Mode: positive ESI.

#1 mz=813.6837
"125.000","81" <C2H6O4P+>
"184.073","999" <C5H15NO4P+>
"813.681","106" <precursor>
Lipid: SM 42:2;O2 (C47H93N2O6P, [M+H]+). Only the total of carbons and double bonds is known. It comes off at 977 s.

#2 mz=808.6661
"95.120","46"
"98.866","49"
"99.917","45"
"101.065","49"
"104.872","48"
"115.003","65" <C4H3O4+>
"185.166","71"
"185.838","68"
"198.968","73"
"200.856","81"
"226.167","95"
"226.912","111"
"239.971","95"
"257.913","85"
"261.890","102"
"262.253","484" <C18H32N+>
"264.268","933" <C18H34N+>
"288.930","90"
"460.255","94"
"521.447","107"
"548.539","158" <C36H70NO2+>
"566.554","129"
"572.378","83"
"577.994","117"
"628.603","999" <C42H78NO2+>
"630.618","171" <C42H80NO2+>
"646.612","347" <C42H80NO3+>
"808.664","521" <precursor>
HexCer 42:3;O2, C48H89NO8, [M+H]+; hexosylceramide by its class-specific fragments. Sum composition; the individual chains are not resolved. It comes off at 985 s.

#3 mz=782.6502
"252.269","139" <C17H34N+>
"264.269","999" <C18H34N+>
"282.279","65" <C18H36NO+>
"590.588","80"
"602.588","563" <C40H76NO2+>
"604.604","95" <C40H78NO2+>
"620.599","173" <C40H78NO3+>
"782.651","342" <precursor>
[M+H]+ of HexCer 18:1;O2/22:1, C46H87NO8 (rule-based lipid annotation). It comes off at 990 s.

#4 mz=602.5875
"82.065","45" <C5H8N+>
"264.269","999" <C18H34N+>
"602.589","521" <precursor>
Composition C40H76NO2+; not identified further. Likely class: Sphingolipids. (p = 1.00) Co-elutes with scan 3, which gives this ion as a fragment: possibly formed in the source. It comes off at 994 s.

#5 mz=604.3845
"81.070","67" <C6H9+>
"87.044","189" <C4H7O2+>
"95.085","47" <C7H11+>
"97.101","48" <C7H13+>
"121.065","179" <C8H9O+>
"121.101","40" <C9H13+>
"161.096","58" <C11H13O+>
"163.075","163" <C10H11O2+>
"177.127","999" <C12H17O+>
"207.101","579" <C12H15O3+>
"219.138","91" <C14H19O2+>
"235.837","42"
"252.270","43"
"263.164","873" <C16H23O3+>
"264.268","268" <C18H34N+>
"265.272","73"
"266.275","49"
"282.280","45" <C18H36NO+>
"364.357","110" <C24H46NO+>
"475.232","156" <C26H35O8+>
"586.592","180"
"604.382","46" <precursor>
Composition C34H54NO8+; not identified further. Likely class: Benzene and substituted derivatives. (p = 0.98). It comes off at 997 s.

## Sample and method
Instrument: Orbitrap Fusion Lumos
Study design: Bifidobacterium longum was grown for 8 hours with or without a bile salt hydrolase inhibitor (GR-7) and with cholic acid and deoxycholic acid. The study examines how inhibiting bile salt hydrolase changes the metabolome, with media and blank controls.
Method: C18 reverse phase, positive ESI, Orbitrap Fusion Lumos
Run type: blank
Data set: Bile salt hydrolase Inhibitor (GR-7) and Cholic acid (CA)/Deoxycholic Acid (DCA) treated Bifidobacterium Samples
